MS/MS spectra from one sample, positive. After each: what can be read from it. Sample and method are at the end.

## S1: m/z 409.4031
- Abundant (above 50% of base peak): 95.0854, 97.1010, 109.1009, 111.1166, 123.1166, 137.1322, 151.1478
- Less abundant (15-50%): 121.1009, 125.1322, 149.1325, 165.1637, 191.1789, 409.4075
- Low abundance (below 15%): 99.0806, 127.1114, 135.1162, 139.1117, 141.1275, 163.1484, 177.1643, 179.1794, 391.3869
Likely formula C27H52O2 ([M+H]+, ion C27H53O2+). (p = 0.94). Eluted at 38.0 min.
Peak formulas, by exact mass: 95.0854: C7H11+; 97.1010: C7H13+; 99.0806: C6H11O+; 109.1009: C8H13+; 111.1166: C8H15+; 121.1009: C9H13+; 123.1166: C9H15+; 125.1322: C9H17+; 127.1114: C8H15O+; 135.1162: C10H15+; 137.1322: C10H17+; 139.1117: C9H15O+; 141.1275: C9H17O+; 149.1325: C11H17+; 151.1478: C11H19+; 163.1484: C12H19+; 165.1637: C12H21+; 177.1643: C13H21+; 179.1794: C13H23+; 191.1789: C14H23+; 409.4075: C27H53O2+ precursor

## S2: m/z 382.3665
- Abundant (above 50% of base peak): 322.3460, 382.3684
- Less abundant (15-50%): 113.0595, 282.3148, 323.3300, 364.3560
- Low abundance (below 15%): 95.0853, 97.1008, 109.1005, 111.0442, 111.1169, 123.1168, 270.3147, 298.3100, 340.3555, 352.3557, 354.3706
Likely formula C24H47NO2 ([M+H]+, ion C24H48NO2+). (p = 0.94). Eluted at 38.0 min.
Peak formulas, by exact mass: 113.0595: C6H9O2+; 270.3147: C18H40N+; 282.3148: C19H40N+; 298.3100: C19H40NO+ loss of C5H8O; 322.3460: C22H44N+ loss of C2H4O2; 323.3300: C22H43O+ loss of C2H5NO; 340.3555: C22H46NO+ loss of C2H2O; 352.3557: C23H46NO+ loss of CH2O; 364.3560: C24H46NO+ loss of H2O; 382.3684: C24H48NO2+ precursor

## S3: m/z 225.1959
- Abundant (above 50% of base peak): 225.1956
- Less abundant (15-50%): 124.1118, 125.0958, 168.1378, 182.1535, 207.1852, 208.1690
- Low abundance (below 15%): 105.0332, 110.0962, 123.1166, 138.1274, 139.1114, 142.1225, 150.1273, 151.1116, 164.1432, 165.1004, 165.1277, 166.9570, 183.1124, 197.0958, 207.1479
Likely formula C13H24N2O ([M+H]+, ion C13H25N2O+). (p = 0.78). Eluted at 38.2 min.
Peak formulas, by exact mass: 105.0332: C7H5O+; 110.0962: C7H12N+; 123.1166: C9H15+; 124.1118: C8H14N+; 125.0958: C8H13O+; 138.1274: C9H16N+ loss of C4H9NO; 139.1114: C9H15O+ loss of C4H10N2; 150.1273: C10H16N+ loss of C3H9NO; 151.1116: C10H15O+ loss of C3H10N2; 164.1432: C11H18N+ loss of C2H7NO; 165.1277: C11H17O+ loss of C2H8N2; 168.1378: C10H18NO+ loss of C3H7N; 182.1535: C11H20NO+ loss of C2H5N; 207.1852: C13H23N2+ loss of H2O; 208.1690: C13H22NO+ loss of NH3; 225.1956: C13H25N2O+ precursor

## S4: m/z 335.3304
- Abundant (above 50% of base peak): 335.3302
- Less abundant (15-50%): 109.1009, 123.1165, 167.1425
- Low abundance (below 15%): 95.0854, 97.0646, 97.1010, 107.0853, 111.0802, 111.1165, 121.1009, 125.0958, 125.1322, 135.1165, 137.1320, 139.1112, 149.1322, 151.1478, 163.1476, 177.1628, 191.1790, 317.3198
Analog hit: Lactobacillic acid | CCCCCCC1CC1CCCCCCCCCC(=O)O | [M+H-H2O]+ | delta +56.0626 | +C4H8. (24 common, 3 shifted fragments) That gives C23H43O+. Treat the relationship as a lead only. Eluted at 38.2 min.
Peak formulas, by exact mass: 95.0854: C7H11+; 97.0646: C6H9O+; 97.1010: C7H13+; 107.0853: C8H11+; 109.1009: C8H13+; 111.0802: C7H11O+; 111.1165: C8H15+; 121.1009: C9H13+; 123.1165: C9H15+; 125.0958: C8H13O+; 125.1322: C9H17+; 135.1165: C10H15+; 137.1320: C10H17+; 139.1112: C9H15O+; 149.1322: C11H17+; 151.1478: C11H19+; 163.1476: C12H19+; 167.1425: C11H19O+; 177.1628: C13H21+; 191.1790: C14H23+; 317.3198: C23H41+ loss of H2O; 335.3302: C23H43O+ precursor

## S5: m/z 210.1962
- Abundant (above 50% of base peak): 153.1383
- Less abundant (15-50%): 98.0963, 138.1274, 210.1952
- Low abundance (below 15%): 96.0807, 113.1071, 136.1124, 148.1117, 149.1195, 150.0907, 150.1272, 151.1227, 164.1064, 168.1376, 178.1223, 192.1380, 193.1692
Likely formula C12H23N3 ([M+H]+, ion C12H24N3+). (p = 0.85). Eluted at 38.4 min.
Peak formulas, by exact mass: 96.0807: C6H10N+; 98.0963: C6H12N+; 113.1071: C6H13N2+ loss of C6H11N; 138.1274: C9H16N+ loss of C3H8N2; 153.1383: C9H17N2+ loss of C3H7N; 193.1692: C12H21N2+ loss of NH3; 210.1952: C12H24N3+ precursor

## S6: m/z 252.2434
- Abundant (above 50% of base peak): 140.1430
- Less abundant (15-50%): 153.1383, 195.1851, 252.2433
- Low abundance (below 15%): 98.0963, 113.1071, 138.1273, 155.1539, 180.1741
Likely formula C15H29N3 ([M+H]+, ion C15H30N3+). (p = 0.98). Eluted at 38.5 min.
Peak formulas, by exact mass: 98.0963: C6H12N+; 138.1273: C9H16N+; 140.1430: C9H18N+; 153.1383: C9H17N2+ loss of C6H13N; 155.1539: C9H19N2+ loss of C6H11N; 180.1741: C12H22N+ loss of C3H8N2; 195.1851: C12H23N2+ loss of C3H7N; 252.2433: C15H30N3+ precursor

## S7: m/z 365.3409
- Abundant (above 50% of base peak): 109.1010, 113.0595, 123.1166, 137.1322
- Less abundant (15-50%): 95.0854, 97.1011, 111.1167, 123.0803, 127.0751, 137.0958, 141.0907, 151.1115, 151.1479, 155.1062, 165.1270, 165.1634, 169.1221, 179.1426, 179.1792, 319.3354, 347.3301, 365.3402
The ion is C24H45O2+. (p = 0.96). Eluted at 38.7 min.
Peak formulas, by exact mass: 95.0854: C7H11+; 97.1011: C7H13+; 109.1010: C8H13+; 111.1167: C8H15+; 113.0595: C6H9O2+; 123.0803: C8H11O+; 123.1166: C9H15+; 127.0751: C7H11O2+; 137.0958: C9H13O+; 137.1322: C10H17+; 141.0907: C8H13O2+; 151.1115: C10H15O+; 151.1479: C11H19+; 155.1062: C9H15O2+; 165.1270: C11H17O+; 165.1634: C12H21+; 169.1221: C10H17O2+; 179.1426: C12H19O+; 179.1792: C13H23+; 319.3354: C23H43+ loss of CH2O2; 347.3301: C24H43O+ loss of H2O; 365.3402: C24H45O2+ precursor

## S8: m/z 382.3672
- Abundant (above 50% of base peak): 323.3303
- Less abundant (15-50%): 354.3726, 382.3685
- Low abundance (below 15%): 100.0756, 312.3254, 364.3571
Likely formula C24H47NO2 ([M+H]+, ion C24H48NO2+). (p = 0.94). Eluted at 39.1 min.
Peak formulas, by exact mass: 100.0756: C5H10NO+; 323.3303: C22H43O+ loss of C2H5NO; 354.3726: C23H48NO+ loss of CO; 364.3571: C24H46NO+ loss of H2O; 382.3685: C24H48NO2+ precursor

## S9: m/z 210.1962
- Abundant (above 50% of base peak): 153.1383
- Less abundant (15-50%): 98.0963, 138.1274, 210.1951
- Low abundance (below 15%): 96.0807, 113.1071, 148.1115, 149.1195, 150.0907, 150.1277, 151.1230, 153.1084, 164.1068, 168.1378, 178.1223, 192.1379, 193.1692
Likely formula C12H23N3 ([M+H]+, ion C12H24N3+). (p = 0.85). Eluted at 39.4 min.
Peak formulas, by exact mass: 96.0807: C6H10N+; 98.0963: C6H12N+; 113.1071: C6H13N2+ loss of C6H11N; 138.1274: C9H16N+ loss of C3H8N2; 150.1277: C10H16N+ loss of C2H8N2; 153.1383: C9H17N2+ loss of C3H7N; 193.1692: C12H21N2+ loss of NH3; 210.1951: C12H24N3+ precursor

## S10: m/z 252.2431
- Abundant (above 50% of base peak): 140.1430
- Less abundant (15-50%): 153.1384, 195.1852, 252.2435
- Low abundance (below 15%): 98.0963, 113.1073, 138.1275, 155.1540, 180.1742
Likely formula C15H29N3 ([M+H]+, ion C15H30N3+). (p = 0.98). Eluted at 39.5 min.
Peak formulas, by exact mass: 98.0963: C6H12N+; 138.1275: C9H16N+; 140.1430: C9H18N+; 153.1384: C9H17N2+ loss of C6H13N; 155.1540: C9H19N2+ loss of C6H11N; 180.1742: C12H22N+ loss of C3H8N2; 195.1852: C12H23N2+ loss of C3H7N; 252.2435: C15H30N3+ precursor

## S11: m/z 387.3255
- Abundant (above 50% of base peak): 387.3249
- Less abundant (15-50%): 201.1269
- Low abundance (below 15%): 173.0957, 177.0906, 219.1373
Tentative composition C26H43O2+. (p = 0.64). Eluted at 39.7 min.
Peak formulas, by exact mass: 173.0957: C12H13O+; 201.1269: C14H17O+; 219.1373: C14H19O2+; 387.3249: C26H43O2+ precursor

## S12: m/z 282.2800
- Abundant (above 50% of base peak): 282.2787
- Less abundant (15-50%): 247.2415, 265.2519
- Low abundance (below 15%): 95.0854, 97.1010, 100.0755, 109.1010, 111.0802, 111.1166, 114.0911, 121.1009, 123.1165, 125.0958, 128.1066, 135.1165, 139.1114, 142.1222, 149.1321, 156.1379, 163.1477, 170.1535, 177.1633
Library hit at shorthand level: FA 18:1 amide | C18H35NO | [M+H]+. Double-bond position and branching are not determined. Eluted at 40.0 min.
Peak formulas, by exact mass: 95.0854: C7H11+; 97.1010: C7H13+; 100.0755: C5H10NO+; 109.1010: C8H13+; 111.0802: C7H11O+; 111.1166: C8H15+; 114.0911: C6H12NO+; 121.1009: C9H13+; 123.1165: C9H15+; 125.0958: C8H13O+; 128.1066: C7H14NO+; 135.1165: C10H15+; 139.1114: C9H15O+; 142.1222: C8H16NO+; 149.1321: C11H17+; 156.1379: C9H18NO+; 170.1535: C10H20NO+; 247.2415: C18H31+ loss of H2O + NH3; 265.2519: C18H33O+ loss of NH3; 282.2787: C18H36NO+ precursor

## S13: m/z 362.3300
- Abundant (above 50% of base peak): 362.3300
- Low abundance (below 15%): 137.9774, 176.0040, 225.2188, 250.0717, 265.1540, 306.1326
Not annotated. Eluted at 40.2 min.

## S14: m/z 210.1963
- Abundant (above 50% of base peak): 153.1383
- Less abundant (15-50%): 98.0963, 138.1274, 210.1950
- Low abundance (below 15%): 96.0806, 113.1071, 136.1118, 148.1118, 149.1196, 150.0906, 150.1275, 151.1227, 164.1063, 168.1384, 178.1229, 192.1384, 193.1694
Likely formula C12H23N3 ([M+H]+, ion C12H24N3+). (p = 0.85). Eluted at 40.5 min.
Peak formulas, by exact mass: 98.0963: C6H12N+; 113.1071: C6H13N2+ loss of C6H11N; 138.1274: C9H16N+ loss of C3H8N2; 150.1275: C10H16N+ loss of C2H8N2; 153.1383: C9H17N2+ loss of C3H7N; 193.1694: C12H21N2+ loss of NH3; 210.1950: C12H24N3+ precursor

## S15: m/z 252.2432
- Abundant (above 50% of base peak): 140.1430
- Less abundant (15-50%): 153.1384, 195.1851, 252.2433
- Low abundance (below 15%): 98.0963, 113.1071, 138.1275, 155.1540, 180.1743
Likely formula C15H29N3 ([M+H]+, ion C15H30N3+). (p = 0.98). Eluted at 40.6 min.
Peak formulas, by exact mass: 98.0963: C6H12N+; 138.1275: C9H16N+; 140.1430: C9H18N+; 153.1384: C9H17N2+ loss of C6H13N; 155.1540: C9H19N2+ loss of C6H11N; 180.1743: C12H22N+ loss of C3H8N2; 195.1851: C12H23N2+ loss of C3H7N; 252.2433: C15H30N3+ precursor

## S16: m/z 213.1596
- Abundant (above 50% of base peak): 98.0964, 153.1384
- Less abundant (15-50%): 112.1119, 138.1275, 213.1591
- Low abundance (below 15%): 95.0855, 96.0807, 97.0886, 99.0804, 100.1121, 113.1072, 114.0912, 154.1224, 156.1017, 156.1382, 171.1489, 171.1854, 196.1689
Likely formula C11H20N2O2 ([M+H]+, ion C11H21N2O2+). (p = 0.90). Eluted at 40.7 min.
Peak formulas, by exact mass: 96.0807: C6H10N+; 98.0964: C6H12N+; 112.1119: C7H14N+; 114.0912: C6H12NO+ loss of C5H9NO; 138.1275: C9H16N+ loss of C2H5NO2; 153.1384: C9H17N2+ loss of C2H4O2; 154.1224: C9H16NO+ loss of C2H5NO; 213.1591: C11H21N2O2+ precursor

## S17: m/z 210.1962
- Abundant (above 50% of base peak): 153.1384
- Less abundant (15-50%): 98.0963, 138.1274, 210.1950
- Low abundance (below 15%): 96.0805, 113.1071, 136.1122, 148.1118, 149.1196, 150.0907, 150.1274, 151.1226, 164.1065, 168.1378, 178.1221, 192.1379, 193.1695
Likely formula C12H23N3 ([M+H]+, ion C12H24N3+). (p = 0.85). Eluted at 41.6 min.
Peak formulas, by exact mass: 98.0963: C6H12N+; 113.1071: C6H13N2+ loss of C6H11N; 138.1274: C9H16N+ loss of C3H8N2; 153.1384: C9H17N2+ loss of C3H7N; 193.1695: C12H21N2+ loss of NH3; 210.1950: C12H24N3+ precursor

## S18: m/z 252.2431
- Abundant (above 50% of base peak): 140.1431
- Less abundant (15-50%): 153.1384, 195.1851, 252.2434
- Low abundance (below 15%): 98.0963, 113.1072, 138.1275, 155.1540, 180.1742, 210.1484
Likely formula C15H29N3 ([M+H]+, ion C15H30N3+). (p = 0.98). Eluted at 41.6 min.
Peak formulas, by exact mass: 98.0963: C6H12N+; 138.1275: C9H16N+; 140.1431: C9H18N+; 153.1384: C9H17N2+ loss of C6H13N; 155.1540: C9H19N2+ loss of C6H11N; 180.1742: C12H22N+ loss of C3H8N2; 195.1851: C12H23N2+ loss of C3H7N; 252.2434: C15H30N3+ precursor

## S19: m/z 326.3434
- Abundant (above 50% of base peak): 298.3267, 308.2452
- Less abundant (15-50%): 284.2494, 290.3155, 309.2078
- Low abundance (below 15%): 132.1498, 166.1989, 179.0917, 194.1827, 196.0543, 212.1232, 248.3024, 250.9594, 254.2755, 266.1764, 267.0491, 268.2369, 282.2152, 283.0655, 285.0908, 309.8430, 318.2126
Not annotated. Eluted at 41.7 min.

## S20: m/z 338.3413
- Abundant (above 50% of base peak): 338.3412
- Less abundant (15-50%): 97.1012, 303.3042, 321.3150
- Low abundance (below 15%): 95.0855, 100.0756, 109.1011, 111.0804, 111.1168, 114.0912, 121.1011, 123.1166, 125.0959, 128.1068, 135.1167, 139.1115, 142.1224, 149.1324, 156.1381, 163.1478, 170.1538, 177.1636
Likely formula C22H43NO ([M+H]+, ion C22H44NO+). (p = 0.97). Eluted at 41.8 min.
Peak formulas, by exact mass: 95.0855: C7H11+; 97.1012: C7H13+; 100.0756: C5H10NO+; 109.1011: C8H13+; 111.0804: C7H11O+; 111.1168: C8H15+; 114.0912: C6H12NO+; 121.1011: C9H13+; 123.1166: C9H15+; 125.0959: C8H13O+; 128.1068: C7H14NO+; 135.1167: C10H15+; 139.1115: C9H15O+; 142.1224: C8H16NO+; 149.1324: C11H17+; 156.1381: C9H18NO+; 163.1478: C12H19+; 170.1538: C10H20NO+; 177.1636: C13H21+; 303.3042: C22H39+ loss of H2O + NH3; 321.3150: C22H41O+ loss of NH3; 338.3412: C22H44NO+ precursor

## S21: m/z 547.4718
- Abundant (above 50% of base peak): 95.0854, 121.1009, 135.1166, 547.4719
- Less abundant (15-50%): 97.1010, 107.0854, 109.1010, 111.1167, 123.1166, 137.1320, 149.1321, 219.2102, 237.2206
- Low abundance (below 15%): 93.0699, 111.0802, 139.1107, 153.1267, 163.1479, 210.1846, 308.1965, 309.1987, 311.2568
Likely formula C35H64O5 ([M+H-H2O]+, ion C35H63O4+). (p = 0.91). Eluted at 42.1 min.
Peak formulas, by exact mass: 93.0699: C7H9+; 95.0854: C7H11+; 97.1010: C7H13+; 107.0854: C8H11+; 109.1010: C8H13+; 111.0802: C7H11O+; 111.1167: C8H15+; 121.1009: C9H13+; 123.1166: C9H15+; 135.1166: C10H15+; 137.1320: C10H17+; 139.1107: C9H15O+; 149.1321: C11H17+; 153.1267: C10H17O+; 163.1479: C12H19+; 219.2102: C16H27+; 237.2206: C16H29O+; 308.1965: C18H28O4+•; 311.2568: C19H35O3+; 547.4719: C35H63O4+ precursor

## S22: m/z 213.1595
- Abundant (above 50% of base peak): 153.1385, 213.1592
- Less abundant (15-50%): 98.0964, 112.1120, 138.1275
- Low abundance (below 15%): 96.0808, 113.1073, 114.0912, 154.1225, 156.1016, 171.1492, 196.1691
Likely formula C11H20N2O2 ([M+H]+, ion C11H21N2O2+). (p = 0.90). Eluted at 42.2 min.
Peak formulas, by exact mass: 96.0808: C6H10N+; 98.0964: C6H12N+; 112.1120: C7H14N+; 138.1275: C9H16N+ loss of C2H5NO2; 153.1385: C9H17N2+ loss of C2H4O2; 213.1592: C11H21N2O2+ precursor

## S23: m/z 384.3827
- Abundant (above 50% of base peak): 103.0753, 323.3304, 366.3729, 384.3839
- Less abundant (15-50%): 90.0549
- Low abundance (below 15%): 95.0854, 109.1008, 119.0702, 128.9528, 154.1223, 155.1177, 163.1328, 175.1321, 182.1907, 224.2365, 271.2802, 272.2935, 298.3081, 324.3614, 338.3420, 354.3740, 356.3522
Likely formula C24H49NO2 ([M+H]+, ion C24H50NO2+). (p = 0.84). Eluted at 42.3 min.
Peak formulas, by exact mass: 90.0549: C3H8NO2+; 103.0753: C5H11O2+; 109.1008: C8H13+; 182.1907: C12H24N+; 272.2935: C17H38NO+; 323.3304: C22H43O+ loss of C2H7NO; 324.3614: C22H46N+ loss of C2H4O2; 338.3420: C22H44NO+ loss of C2H6O; 354.3740: C23H48NO+ loss of CH2O; 356.3522: C22H46NO2+ loss of C2H4; 366.3729: C24H48NO+ loss of H2O; 384.3839: C24H50NO2+ precursor

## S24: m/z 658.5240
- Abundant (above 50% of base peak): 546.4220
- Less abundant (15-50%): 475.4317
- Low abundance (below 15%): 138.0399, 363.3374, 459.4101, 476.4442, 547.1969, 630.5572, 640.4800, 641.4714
Unknown. Eluted at 42.6 min.

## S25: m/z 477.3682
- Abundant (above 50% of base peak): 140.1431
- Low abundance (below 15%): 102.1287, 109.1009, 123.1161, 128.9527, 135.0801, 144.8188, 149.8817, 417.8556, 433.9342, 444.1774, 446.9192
The ion is C28H49N2O4+. (p = 0.90). Eluted at 42.6 min.
Peak formulas, by exact mass: 109.1009: C8H13+; 123.1161: C9H15+; 135.0801: C9H11O+; 140.1431: C9H18N+
Candidates for C28H48N2O4 [M+H]+, with the chance of each: 0.16 CCN(CC(O)COc1ccc(OCC(O)CN(CC)C2CCCCC2)cc1)C1CCCCC1; 0.06 CC1(C)C=CCC(C)(C)N1C(CCCCCCCC(=O)O)(C(=O)O)N1C(C)(C)C=CCC1(C)C; 0.05 CCC(C)(C)OOC(C)(C)CC(C)c1ccccc1CN(C(=O)O)C1CC(C)(C)NC(C)(C)C1; 0.73 other

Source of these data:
Organism: Homo sapiens
Instrument: LTQ Orbitrap Velos
Study design: Primary human airway epithelial cells were infected with icMERS-CoV or mock-infected and collected over a time course (0 to 48 h) for lipidomics. The design allows comparison of infected versus mock cells at matched time points.
Sample: method: lipidomics, positive mode, LTQ Orbitrap Velos, HSS T3 column; time: 0 h; material: primary human airway epithelial cells; treatment: icMERS-CoV infection; extract: MPLEx chloroform/methanol, organic phase
Title: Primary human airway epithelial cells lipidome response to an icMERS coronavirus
